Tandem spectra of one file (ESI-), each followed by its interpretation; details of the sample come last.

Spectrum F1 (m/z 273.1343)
273.1352 | 100% "precursor" / 213.0766 | 91% "C10H13O5- (C3H8O lost)" / 59.0140 | 68% "C2H3O2-" / 87.0090 | 57% "C3H3O3-" / 97.0659 | 20% "C6H9O-" / 113.0605 | 19% "C6H9O2-" / 271.2137 | 17% / 61.0128 | 16%
Result: Composition C13H21O6-; not identified further. Observed at 5.4 min. CE 30.

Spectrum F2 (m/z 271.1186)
271.1187 | 100% "precursor" / 87.0087 | 37% "C3H3O3-" / 59.0139 | 31% "C2H3O2-" / 183.1027 | 28% "C10H15O3- (C3H4O3 lost)" / 227.1292 | 20% "C12H19O4- (CO2 lost)" / 213.1498 | 16% / 73.0294 | 14% "C3H5O2-" / 97.0658 | 13% "C6H9O-" / 225.1862 | 12% / 57.0346 | 12% "C3H5O-" / 173.0453 | 9% "C7H9O5- (C6H10O lost)" / 253.1798 | 8% / 129.0555 | 8% "C6H9O3-" / 139.0765 | 8% "C8H11O2-" / 99.0453 | 8% "C5H7O2-" / 253.1078 | 7% "C13H17O5- (H2O lost)" / 113.0610 | 7% "C6H9O2-" / 151.0766 | 6% "C9H11O2-" / 229.9296 | 6% / 111.0453 | 6% "C6H7O2-" / 155.0710 | 6% "C8H11O3-" / 253.1450 | 5%
Result: Composition C13H19O6-; not identified further. Observed at 5.4 min. CE 30.

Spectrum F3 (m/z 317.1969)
59.0138 | 100% "C2H3O2-" / 99.0454 | 45% "C5H7O2-" / 87.0089 | 23% "C3H3O3-" / 317.2006 | 22% "precursor" / 97.0659 | 17% "C6H9O-" / 57.0345 | 17% "C3H5O-" / 113.0611 | 15% "C6H9O2-" / 234.9753 | 13% / 93.0716 | 12% "C7H9-"
Result: Composition C16H29O6-; not identified further. Observed at 5.4 min. CE 30.

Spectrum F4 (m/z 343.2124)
59.0140 | 100% "C2H3O2-" / 87.0092 | 34% "C3H3O3-"
Result: Composition C18H31O6-; not identified further. Observed at 5.4 min. CE 30.

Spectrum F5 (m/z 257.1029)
257.1041 | 100% "precursor" / 87.0087 | 70% "C3H3O3-" / 153.0928 | 57% "C9H13O2-" / 97.0656 | 43% "C6H9O-" / 79.0890 | 33% / 155.0733 | 31% / 111.0808 | 30% "C7H11O-"
Result: Composition C12H17O6-; not identified further. Observed at 5.4 min. CE 30.

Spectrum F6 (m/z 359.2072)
59.0138 | 100% "C2H3O2-" / 99.0461 | 13% "C5H7O2-" / 72.9145 | 11% / 99.9054 | 11%
Result: Composition C18H31O7-; not identified further. Observed at 5.4 min. CE 30.

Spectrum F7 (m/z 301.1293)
59.0138 | 100% "C2H3O2-" / 301.1285 | 27% "precursor" / 57.0346 | 26% "C3H5O-" / 87.0091 | 24% "C3H3O3-" / 235.0860 | 21%
Result: Composition C14H21O7-; not identified further. Observed at 5.4 min. CE 30.

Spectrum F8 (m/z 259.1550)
87.0087 | 100% "C3H3O3-" / 59.0139 | 52% "C2H3O2-" / 259.1549 | 34% "precursor" / 99.0453 | 23% "C5H7O2-" / 111.0817 | 18% "C7H11O-" / 57.0346 | 16% "C3H5O-" / 113.0610 | 14% "C6H9O2-" / 143.0720 | 13% "C7H11O3-" / 256.2776 | 11%
Result: Composition C13H23O5-; not identified further. Observed at 5.4 min. CE 30.

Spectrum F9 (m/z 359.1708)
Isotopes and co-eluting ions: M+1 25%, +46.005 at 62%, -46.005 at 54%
59.0139 | 100% "C2H3O2-" / 87.0091 | 22% "C3H3O3-" / 73.0288 | 15% "C3H5O2-" / 75.9801 | 15% / 113.0607 | 14% "C6H9O2-" / 62.9263 | 13% / 118.9315 | 13% / 74.0584 | 12%
Result: Composition C17H27O8-; not identified further. Observed at 5.4 min. CE 30.

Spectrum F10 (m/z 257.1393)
257.1405 | 100% "precursor" / 87.0090 | 74% "C3H3O3-" / 153.0923 | 54% "C9H13O2-" / 97.0659 | 34% "C6H9O-" / 59.0139 | 30% "C2H3O2-" / 213.1506 | 29% "C12H21O3- (CO2 lost)" / 239.8058 | 26%
Result: Composition C13H21O5-; not identified further. Observed at 5.4 min. CE 30.

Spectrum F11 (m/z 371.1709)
59.0138 | 100% "C2H3O2-" / 87.0089 | 54% "C3H3O3-" / 295.7306 | 26%
Result: Composition C18H27O8-; not identified further. Observed at 5.4 min. CE 30.

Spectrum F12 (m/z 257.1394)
257.1401 | 100% "precursor" / 153.0922 | 68% "C9H13O2-" / 59.0139 | 45% "C2H3O2-" / 57.0346 | 44% "C3H5O-" / 195.1036 | 41% "C11H15O3- (C2H6O2 lost)" / 239.0934 | 35% / 213.1157 | 33% / 87.0085 | 31% "C3H3O3-" / 155.0715 | 30% "C8H11O3-" / 139.0768 | 28% "C8H11O2-"
Result: Composition C13H21O5-; not identified further. Observed at 5.5 min. CE 30.

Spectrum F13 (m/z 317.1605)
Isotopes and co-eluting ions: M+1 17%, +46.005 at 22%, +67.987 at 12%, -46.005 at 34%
59.0138 | 100% "C2H3O2-" / 99.0454 | 64% "C5H7O2-" / 317.1593 | 31% "precursor" / 87.0087 | 26% "C3H3O3-" / 234.9769 | 25% / 113.0605 | 22% "C6H9O2-" / 57.0347 | 20% "C3H5O-" / 93.8914 | 15%
Result: Ion formula probably C15H25O7-. Observed at 5.4 min. CE 30.

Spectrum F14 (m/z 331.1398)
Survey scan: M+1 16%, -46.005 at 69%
59.0138 | 100% "C2H3O2-" / 271.1191 | 21% "C13H19O6- (C2H4O2 lost)" / 87.0087 | 13% "C3H3O3-" / 113.0608 | 9% "C6H9O2-" / 68.9681 | 8%
Result: Composition C15H23O8-; not identified further. Observed at 5.4 min. CE 30.

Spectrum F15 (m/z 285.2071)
59.0139 | 100% "C2H3O2-" / 285.2075 | 97% "precursor" / 121.0295 | 44% "C7H5O2-" / 87.0090 | 35% "C3H3O3-" / 267.1985 | 30% / 201.2505 | 27%
Result: Composition C16H29O4-; not identified further. Observed at 5.5 min. CE 30.

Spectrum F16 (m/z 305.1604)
59.0137 | 100% "C2H3O2-" / 141.0169 | 69% / 290.9141 | 16% / 107.9003 | 15%
Result: Composition C14H25O7-; not identified further. This ion alone may not settle the call. Observed at 5.4 min. CE 30.

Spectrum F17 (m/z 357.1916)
59.0140 | 100% "C2H3O2-" / 87.0089 | 61% "C3H3O3-" / 357.1937 | 54% "precursor" / 67.0837 | 31% / 275.1923 | 26%
Result: Composition C18H29O7-; not identified further. Observed at 5.4 min. CE 30.

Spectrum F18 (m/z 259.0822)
87.0085 | 100% "C3H3O3-" / 59.0139 | 56% "C2H3O2-" / 259.0862 | 25% / 143.0710 | 23% "C7H11O3-" / 99.0450 | 22% "C5H7O2-" / 111.0815 | 22% "C7H11O-" / 73.0298 | 19% "C3H5O2-" / 53.8963 | 16% / 136.8410 | 15% / 92.0144 | 14%
Result: Composition C11H15O7-; not identified further. Observed at 5.4 min. CE 30.

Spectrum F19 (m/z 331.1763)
59.0138 | 100% "C2H3O2-" / 87.0089 | 17% "C3H3O3-" / 271.1182 | 14% "C13H19O6- (C3H8O lost)" / 331.1773 | 11% "precursor"
Result: Composition C16H27O7-; not identified further. Observed at 5.4 min. CE 30.

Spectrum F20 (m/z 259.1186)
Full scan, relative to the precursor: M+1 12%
259.1191 | 100% "precursor" / 87.0085 | 99% "C3H3O3-" / 59.0139 | 47% "C2H3O2-" / 111.0822 | 13% "C7H11O-" / 153.0922 | 12% "C9H13O2-"
Result: Composition C12H19O6-; not identified further. Observed at 5.4 min. CE 30.

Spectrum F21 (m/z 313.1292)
59.0138 | 100% "C2H3O2-" / 91.0221 | 55% / 113.1174 | 19%
Result: Composition C15H21O7-; not identified further. This ion alone may not settle the call. Observed at 5.4 min. CE 30.

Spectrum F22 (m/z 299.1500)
59.0141 | 100% "C2H3O2-" / 299.1491 | 97% "precursor" / 217.0034 | 86% / 87.0087 | 47% "C3H3O3-" / 164.8459 | 29%
Result: Composition C15H23O6-; not identified further. This ion alone may not settle the call. Observed at 5.4 min. CE 30.

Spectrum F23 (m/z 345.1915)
59.0137 | 100% "C2H3O2-" / 87.0087 | 36% "C3H3O3-" / 97.0659 | 24% "C6H9O-" / 57.0347 | 20% "C3H5O-" / 162.1598 | 17% / 81.9251 | 17%
Result: Composition C17H29O7-; not identified further. Observed at 5.4 min. CE 30.

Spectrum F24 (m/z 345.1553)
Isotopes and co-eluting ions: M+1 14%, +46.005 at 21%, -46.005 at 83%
59.0138 | 100% "C2H3O2-" / 345.1552 | 28% "precursor" / 87.0087 | 27% "C3H3O3-" / 277.0179 | 21% / 99.0454 | 16% "C5H7O2-" / 242.2574 | 16%
Result: Ion formula probably C16H25O8-. Observed at 5.4 min. CE 30.

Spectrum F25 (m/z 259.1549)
87.0087 | 100% "C3H3O3-" / 59.0138 | 87% "C2H3O2-" / 259.1558 | 55% "precursor" / 113.0614 | 28% "C6H9O2-" / 99.0454 | 26% "C5H7O2-" / 190.7905 | 20% / 57.0347 | 20% "C3H5O-" / 112.0168 | 19% "C5H4O3-•" / 53.9822 | 19% / 63.0039 | 18%
Result: Composition C13H23O5-; not identified further. Observed at 5.5 min. CE 30.

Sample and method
Species: Caenorhabditis elegans
Acquired on: Thermo Orbitrap ID-X Tribrid
Sample metadata: method: negative mode lipidomics, C18; medium: NGM plates with OP50, 51 mM NaCl; genotype: wild type; material: whole worms (day 1 adults); time: day 1 adult; chromatography: Reversed phase; Thermo Accucore Vanquish C18+ UHPLC (100 x 2.1mm, 1.5um)
Title: Soma to neuron communication links stress adaptation to stress avoidance behavior
